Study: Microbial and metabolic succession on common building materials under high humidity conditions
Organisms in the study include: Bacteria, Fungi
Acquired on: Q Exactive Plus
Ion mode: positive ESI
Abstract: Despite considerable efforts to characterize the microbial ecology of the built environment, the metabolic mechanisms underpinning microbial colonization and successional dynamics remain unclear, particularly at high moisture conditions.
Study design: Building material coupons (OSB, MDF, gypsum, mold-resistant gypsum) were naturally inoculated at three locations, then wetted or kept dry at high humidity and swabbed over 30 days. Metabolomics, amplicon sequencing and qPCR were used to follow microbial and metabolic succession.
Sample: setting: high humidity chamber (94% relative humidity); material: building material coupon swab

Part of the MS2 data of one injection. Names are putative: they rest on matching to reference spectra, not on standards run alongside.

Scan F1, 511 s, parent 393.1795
91.0545 ... 12 = C7H7+
95.0129 ... 14 = C5H3O2+
105.0334 ... 3
114.0912 ... 1
117.0697 ... 29 = C9H9+
118.0731 ... 1
134.0961 ... 3
146.0592 ... 4 = C9H8NO+
149.0230 ... 11 = C8H5O3+
150.0262 ... 1
152.1065 ... 40 = C9H14NO+
153.1101 ... 2
171.0798 ... 5 = C12H11O+
196.1113 ... 8 = C14H14N+
214.0854 ... 100 = C13H12NO2+
215.0890 ... 8
264.1740 ... 3
375.1678 ... 5 = C23H23N2O3+
Interpretation: Ion C23H25N2O4+, likely [M+H]+ of C23H24N2O4; structure open. Likely class: Carboxylic acids and derivatives.
Candidates for C23H24N2O4 [M+H]+, with the chance of each: O=C(NC(Cc1ccccc1)C(=O)NC(CO)Cc1ccccc1)c1ccco1 (in silico) 0.20; not listed 0.80

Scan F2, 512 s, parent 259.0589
130.0648 ... 1
185.0962 ... 1
186.0739 ... 2
187.0759 ... 1
217.0490 ... 44 = C12H9O4+
218.0522 ... 2
219.0529 ... 1
231.0645 ... 1
241.0853 ... 1
259.0594 ... 100 = C14H11O5+ precursor
Interpretation: Ion C14H11O5+, likely [M+H]+ of C14H10O5; structure open.
Candidates for C14H10O5 [M+H]+, with the chance of each: Cc1cc2cc(O)cc(O)c2c2oc(O)cc(=O)c12 0.18; Alternariol, Cc1cc(O)cc2oc(=O)c3c(O)cc(O)cc3c12 0.03; not listed 0.79

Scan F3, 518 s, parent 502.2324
71.0498 ... 1
87.0061 ... 1
91.0546 ... 3
117.0699 ... 18 = C9H9+
118.0735 ... 1
120.0443 ... 6 = C7H6NO+
121.0282 ... 3
125.0959 ... 1
127.9641 ... 1
133.8755 ... 1
134.0962 ... 10 = C9H12N+
162.0546 ... 100 = C9H8NO2+
163.0583 ... 5
163.9509 ... 1
165.0899 ... 2
177.0911 ... 5 = C11H13O2+
194.1170 ... 11 = C11H16NO2+
281.1283 ... 5 = C17H17N2O2+
355.8199 ... 1
363.6847 ... 1
Interpretation: Ion formula C29H32N3O5+; adduct and structure open. Another ion of the same compound would help confirm this.

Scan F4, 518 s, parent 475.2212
91.0547 ... 8 = C7H7+
99.0446 ... 2
111.0441 ... 2
117.0698 ... 39 = C9H9+
123.0799 ... 2
125.9283 ... 2
134.0962 ... 28 = C9H12N+
135.0438 ... 100 = C8H7O2+
136.0473 ... 7
177.0911 ... 10 = C11H13O2+
194.1172 ... 30 = C11H16NO2+
204.0627 ... 2
213.1121 ... 3
227.1281 ... 4
247.1064 ... 2
254.1167 ... 27 = C16H16NO2+
255.1203 ... 4
399.0254 ... 2
470.4804 ... 2
Interpretation: Ion formula C28H31N2O5+; adduct and structure open. Likely class: Carboxylic acids and derivatives.

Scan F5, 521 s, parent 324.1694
69.0704 ... 13 = C5H9+
130.0647 ... 2 = C9H8N+
156.0673 ... 1
157.0753 ... 2 = C10H9N2+
169.0753 ... 2 = C11H9N2+
170.0833 ... 1
183.0906 ... 2 = C12H11N2+
185.0703 ... 8 = C11H9N2O+
185.1057 ... 2
195.0909 ... 1 = C13H11N2+
196.1111 ... 2 = C14H14N+
197.0707 ... 1 = C12H9N2O+
197.1202 ... 2
211.0857 ... 1 = C13H11N2O+
225.0649 ... 1 = C13H9N2O2+
228.1120 ... 3 = C13H14N3O+
238.0966 ... 2 = C14H12N3O+
239.0800 ... 3 = C14H11N2O2+
240.1120 ... 3 = C14H14N3O+
254.0908 ... 2
255.0988 ... 13 = C14H13N3O2+•
256.1070 ... 100 = C14H14N3O2+
257.1104 ... 11
267.0948 ... 2
268.1070 ... 29 = C15H14N3O2+
269.1102 ... 3
324.1687 ... 4 = C19H22N3O2+ precursor
Interpretation: neoechinulin A, C19H21N3O2, [M+H]+, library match (level 2). SMILES C=CC(C)(C)c1[nH]c2ccccc2c1C=C1NC(=O)C(C)NC1=O Alternative with the same formula: C=CC(C)(C)c1[nH]c2ccccc2c1Cc1[nH]c(=O)c(C)nc1O. (Carboxylic acids and derivatives)

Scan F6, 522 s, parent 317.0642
63.9348 ... 2
71.0292 ... 3
95.0860 ... 2
197.2147 ... 3
241.2083 ... 3
271.0592 ... 99 = C15H11O5+
271.0864 ... 4
272.0637 ... 12
273.0399 ... 4 = C14H9O6+
274.0477 ... 5
282.7892 ... 3
288.0622 ... 85 = C15H12O6+•
289.0682 ... 23
299.0535 ... 42 = C16H11O6+
300.0591 ... 4
317.0644 ... 100 = C16H13O7+ precursor
Interpretation: Ion formula C16H13O7+; adduct and structure open.

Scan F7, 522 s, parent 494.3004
69.0703 ... 6 = C5H9+
208.1119 ... 8 = C15H14N+
222.0759 ... 3
223.0790 ... 2
226.1229 ... 6 = C15H16NO+
262.1577 ... 19 = C19H20N+
263.1656 ... 2
270.1229 ... 3
276.1747 ... 10 = C20H22N+
277.1804 ... 3
280.1686 ... 100 = C19H22NO+
281.1722 ... 11
282.1239 ... 7 = C16H16N3O2+
294.1856 ... 13 = C20H24NO+
295.1919 ... 45 = C20H25NO+•
296.1971 ... 7
298.1797 ... 23 = C19H24NO2+
299.1819 ... 3
322.1917 ... 2
330.2223 ... 3
336.1689 ... 37 = C20H22N3O2+
337.1737 ... 3
348.1700 ... 2
348.2298 ... 24
349.2363 ... 3
350.1835 ... 12
354.1794 ... 34 = C20H24N3O3+
355.1825 ... 6
366.2411 ... 22 = C24H32NO2+
367.2461 ... 2
390.2157 ... 6 = C24H28N3O2+
404.2337 ... 20 = C25H30N3O2+
405.2335 ... 3
408.2288 ... 2
422.2430 ... 84 = C25H32N3O3+
423.2457 ... 18
Interpretation: Ion C29H40N3O4+, likely [M+H]+ of C29H39N3O4; structure open.

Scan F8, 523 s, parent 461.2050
60.0810 ... 1
76.0055 ... 1
91.0544 ... 12 = C7H7+
105.0335 ... 25 = C7H5O+
107.0497 ... 2
108.0445 ... 7 = C6H6NO+
117.0698 ... 42 = C9H9+
118.0734 ... 2
120.0443 ... 62 = C7H6NO+
120.0805 ... 17 = C8H10N+
121.0283 ... 100 = C7H5O2+
122.0319 ... 3
133.0652 ... 3
134.0961 ... 29 = C9H12N+
146.8811 ... 2
148.8162 ... 2
152.1065 ... 2
177.0902 ... 13 = C11H13O2+
194.1168 ... 27 = C11H16NO2+
195.1223 ... 2
210.1128 ... 3
224.1061 ... 3
224.9611 ... 2
240.1009 ... 36 = C15H14NO2+
240.1215 ... 2
241.1039 ... 2
280.1335 ... 2
284.2667 ... 2
359.0266 ... 2
419.0867 ... 2
455.7340 ... 2
Interpretation: Ion formula C27H29N2O5+; adduct and structure open. Likely class: Carboxylic acids and derivatives.

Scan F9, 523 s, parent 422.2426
69.0704 ... 3
105.0337 ... 7 = C7H5O+
117.0701 ... 2
198.1281 ... 2
224.1069 ... 3
224.1433 ... 8 = C16H18N+
225.1101 ... 2
226.1219 ... 6 = C15H16NO+
237.1390 ... 3
251.1544 ... 7 = C17H19N2+
255.1487 ... 2
262.1595 ... 2
266.0931 ... 7
270.1234 ... 11 = C15H16N3O2+
277.1798 ... 2
280.1685 ... 65 = C19H22NO+
281.1724 ... 8
282.0797 ... 2
282.0946 ... 2
282.1229 ... 17 = C16H16N3O2+
294.1848 ... 9 = C20H24NO+
295.1917 ... 100 = C20H25NO+•
296.1958 ... 18
319.1306 ... 2
320.1348 ... 9
322.1565 ... 2
322.1884 ... 10
322.9095 ... 2
334.1515 ... 17
336.1692 ... 5 = C20H22N3O2+
350.1852 ... 19 = C21H24N3O2+
351.1881 ... 3
353.1711 ... 2
354.1797 ... 9 = C20H24N3O3+
404.2321 ... 2
422.2426 ... 47 = C25H32N3O3+ precursor
Interpretation: Ion C25H32N3O3+, likely [M+H]+ of C25H31N3O3; structure open.

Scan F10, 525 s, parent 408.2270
69.0704 ... 5 = C5H9+
109.0284 ... 1
152.1058 ... 1
196.1114 ... 2
234.0911 ... 1
251.1179 ... 4
252.1124 ... 1
253.1326 ... 1
255.1485 ... 2
256.1073 ... 2
268.1071 ... 75 = C15H14N3O2+
269.1098 ... 9
280.1070 ... 5 = C16H14N3O2+
280.1688 ... 4
282.1233 ... 2
283.1432 ... 11 = C17H19N2O2+
304.1438 ... 2
306.1596 ... 1
308.1743 ... 3
321.1454 ... 7
322.1531 ... 31 = C19H20N3O2+
323.1590 ... 5
324.1342 ... 1
324.1701 ... 1
334.1535 ... 3
336.1688 ... 100 = C20H22N3O2+
337.1723 ... 15
339.1562 ... 6
340.1638 ... 24 = C19H22N3O3+
341.1668 ... 2
352.1632 ... 8 = C20H22N3O3+
390.2168 ... 1
Interpretation: Ion C24H30N3O3+, likely [M+H]+ of C24H29N3O3; structure open.
Candidates for C24H29N3O3 [M+H]+, with the chance of each: Variecolorin M, C=CC(C)(C)c1[nH]c2c(CC=C(C)CO)cccc2c1C=C1NC(=O)C(C)NC1=O 0.09; C=CC(C)(C)c1[nH]c2ccc(CC3OC3(C)C)cc2c1C=C1NC(=O)C(C)NC1=O 0.04; variecolorin C, C=CC(C)(C)c1[nH]c2ccc(CC(O)C(=C)C)cc2c1C=C1NC(=O)C(C)NC1=O 0.04; not listed 0.83

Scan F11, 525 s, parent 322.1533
69.0704 ... 14 = C5H9+
130.0647 ... 1
155.0598 ... 10 = C10H7N2+
157.0755 ... 4
169.0754 ... 2
185.0704 ... 3
196.1114 ... 1
207.0644 ... 4
209.0701 ... 1
226.0966 ... 26 = C13H12N3O+
227.1000 ... 3
236.0811 ... 3
237.0648 ... 2
238.0964 ... 4 = C14H12N3O+
253.0837 ... 8
254.0912 ... 100 = C14H12N3O2+
255.0945 ... 11
266.0913 ... 34 = C15H12N3O2+
267.0947 ... 4
322.1534 ... 1 = C19H20N3O2+ precursor
Interpretation: Ion formula C19H20N3O2+; adduct and structure open. Likely class: Indoles and derivatives. May be an in-source fragment.

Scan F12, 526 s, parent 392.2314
69.0704 ... 46 = C5H9+
149.0229 ... 17
165.1018 ... 11 = C9H13N2O+
183.1046 ... 10
184.1115 ... 17 = C13H14N+
193.0968 ... 14 = C10H13N2O2+
196.1115 ... 60 = C14H14N+
197.1163 ... 7
198.1270 ... 22 = C14H16N+
208.1115 ... 31 = C15H14N+
209.1177 ... 7
210.1268 ... 11 = C15H16N+
225.1377 ... 8 = C15H17N2+
236.1061 ... 30 = C16H14NO+
237.1384 ... 7 = C16H17N2+
248.1060 ... 8 = C17H14NO+
250.1595 ... 7 = C18H20N+
251.1543 ... 8 = C17H19N2+
252.1740 ... 26 = C18H22N+
256.1069 ... 20 = C14H14N3O2+
264.1737 ... 66 = C19H22N+
265.1347 ... 8
265.1795 ... 18
268.1070 ... 49 = C15H14N3O2+
280.1077 ... 10 = C16H14N3O2+
280.1554 ... 10
293.2010 ... 15 = C20H25N2+
294.2080 ... 10
296.1748 ... 14 = C18H22N3O+
304.1682 ... 26 = C21H22NO+
323.1608 ... 12 = C19H21N3O2+•
324.1687 ... 44 = C19H22N3O2+
336.1687 ... 100 = C20H22N3O2+
337.1724 ... 18
364.2370 ... 7 = C23H30N3O+
392.2318 ... 25 = C24H30N3O2+ precursor
Interpretation: Ion C24H30N3O2+, likely [M+H]+ of C24H29N3O2; structure open. Likely class: Carboxylic acids and derivatives.
Candidates for C24H29N3O2 [M+H]+, with the chance of each: Neoechinulin D, C=CC(C)(C)c1[nH]c2cc(CC=C(C)C)ccc2c1C=C1N=C(O)C(C)N=C1O 0.07; isoechinulin A, C=CC(C)(C)c1[nH]c2ccc(CC=C(C)C)cc2c1C=C1NC(=O)C(C)NC1=O 0.06; variecolorin G, C=CC(C)(C)c1[nH]c2c(CC=C(C)C)cccc2c1C=C1N=C(O)C(C)N=C1O 0.03; not listed 0.84

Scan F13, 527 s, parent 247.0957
114.0909 ... 1
190.0617 ... 2
201.0905 ... 6 = C13H13O2+
205.0854 ... 13 = C12H13O3+
214.0613 ... 3
229.0851 ... 100 = C14H13O3+
230.0885 ... 10
247.0956 ... 23 = C14H15O4+ precursor
Interpretation: Ion C14H15O4+, likely [M+H]+ of C14H14O4; structure open.
Candidates for C14H14O4 [M+H]+, with the chance of each: Torachrysone, COc1cc(O)c2c(O)c(C(C)=O)c(C)cc2c1 0.11; COc1cc(OC)c2c(O)c(C(C)=O)ccc2c1 (in silico) 0.09; 1-(1-hydroxy-3,8-dimethoxynaphthalen-2-yl)ethanone, COc1cc2cccc(OC)c2c(O)c1C(C)=O 0.05; not listed 0.75

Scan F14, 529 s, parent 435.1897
91.0545 ... 6 = C7H7+
95.0130 ... 15 = C5H3O2+
105.0337 ... 3
114.0913 ... 19 = C6H12NO+
117.0698 ... 31 = C9H9+
118.0736 ... 1
134.0961 ... 19 = C9H12N+
146.0598 ... 3
152.1070 ... 3
157.0833 ... 1
171.0800 ... 6 = C12H11O+
177.0904 ... 9 = C11H13O2+
194.1171 ... 20 = C11H16NO2+
195.1210 ... 1
214.0855 ... 100 = C13H12NO2+
215.0890 ... 9
227.1272 ... 2
254.0913 ... 6
375.1674 ... 2
Interpretation: Ion formula C25H27N2O5+; adduct and structure open. Likely class: Carboxylic acids and derivatives.

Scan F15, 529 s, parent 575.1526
60.0217 ... 5
85.1087 ... 6
86.0941 ... 6
149.0231 ... 32 = C8H5O3+
198.0690 ... 6
213.1124 ... 10 = C11H17O4+
227.1279 ... 8
254.0919 ... 30
277.1696 ... 7
286.0826 ... 31 = C16H14O5+•
476.1065 ... 10
491.1337 ... 100 = C27H23O9+
502.0887 ... 11 = C27H18O10+•
517.1119 ... 79 = C28H21O10+
575.1520 ... 48 = C31H27O11+ precursor
Interpretation: Ion C31H27O11+, likely [M+H]+ of C31H26O11; structure open. Likely class: Naphthopyrans.
Candidates for C31H26O11 [M+H]+, with the chance of each: Aurasperone F, COc1cc(OC)c2c(O)c3c(=O)cc(C)oc3c(-c3c(O)cc4cc5c(c(O)c4c3OC)C(=O)CC(C)(O)O5)c2c1 0.12; Teratopyrone B, COc1cc(OC)c2c(O)c3c(=O)cc(C)oc3c(-c3c(OC)cc4cc5c(c(O)c4c3O)C(=O)CC(C)(O)O5)c2c1 0.05; COc1cc(OC)c2c(O)c3c(c(-c4c(O)cc5cc(O)c6c(=O)cc(C)oc6c5c4OC)c2c1)OC(C)(O)CC3=O 0.05; Nigerasperone C, COc1cc(OC)c2c(O)c3c(c(-c4c(OC)c5c(O)c6c(O)cc(C)oc6cc5cc4=O)c2c1)OC(C)(O)CC3=O 0.05; not listed 0.73

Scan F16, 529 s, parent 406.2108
69.0703 ... 3
91.0544 ... 2
105.0335 ... 6 = C7H5O+
106.0367 ... 3
109.0648 ... 2
117.0699 ... 3
118.0729 ... 2
152.1065 ... 4
153.1100 ... 3
205.0968 ... 2
225.1102 ... 3
226.1129 ... 2
237.1378 ... 33 = C16H17N2+
238.1405 ... 4
265.0840 ... 1
266.0916 ... 29 = C15H12N3O2+
267.0959 ... 4
292.1429 ... 1
304.1080 ... 2
319.1294 ... 7
320.1371 ... 12 = C19H18N3O2+
334.1530 ... 100 = C20H20N3O2+
335.1563 ... 15
338.1476 ... 20 = C19H20N3O3+
339.1517 ... 3
350.1483 ... 2
Interpretation: Ion C24H28N3O3+, likely [M+H]+ of C24H27N3O3; structure open. Likely class: Indoles and derivatives.

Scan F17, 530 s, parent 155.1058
54.0494 ... 1
58.0657 ... 4
65.0393 ... 1
67.0547 ... 57 = C5H7+
69.0706 ... 2
71.0496 ... 3
72.9375 ... 10
81.0338 ... 3
81.0703 ... 8 = C6H9+
90.0234 ... 1
90.9479 ... 2
91.0542 ... 2
93.0700 ... 8 = C7H9+
95.0493 ... 9 = C6H7O+
95.0856 ... 16 = C7H11+
96.0893 ... 2
97.0647 ... 2
98.9844 ... 2
99.0442 ... 8 = C5H7O2+
109.0647 ... 3
109.1012 ... 100 = C8H13+
110.1045 ... 4
113.0593 ... 2
113.9636 ... 23
114.0913 ... 45
115.0944 ... 2
119.0854 ... 3
131.9739 ... 3
137.0959 ... 9 = C9H13O+
155.1064 ... 2 = C9H15O2+ precursor
Interpretation: Ion C9H15O2+, likely [M+H]+ of C9H14O2; structure open.
Candidates for C9H14O2 [M+H]+, with the chance of each: 5-pent-1-enyloxolan-2-one, CCCC=CC1CCC(=O)O1 0.14; not listed 0.86

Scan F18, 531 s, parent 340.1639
69.0704 ... 2
196.1116 ... 2
197.0711 ... 2
223.1223 ... 5 = C15H15N2+
226.0976 ... 3
234.0910 ... 2
251.1169 ... 8 = C16H15N2O+
254.0914 ... 21 = C14H12N3O2+
255.0946 ... 5
256.1068 ... 3
266.0922 ... 4 = C15H12N3O2+
267.0946 ... 2
267.1202 ... 2
268.1071 ... 100 = C15H14N3O2+
269.1081 ... 13
276.1503 ... 1
280.1081 ... 2
304.1430 ... 3
307.1319 ... 3
322.1535 ... 29 = C19H20N3O2+
323.1555 ... 4
340.1635 ... 23 = C19H22N3O3+ precursor
Interpretation: Ion formula probably C19H22N3O3+.
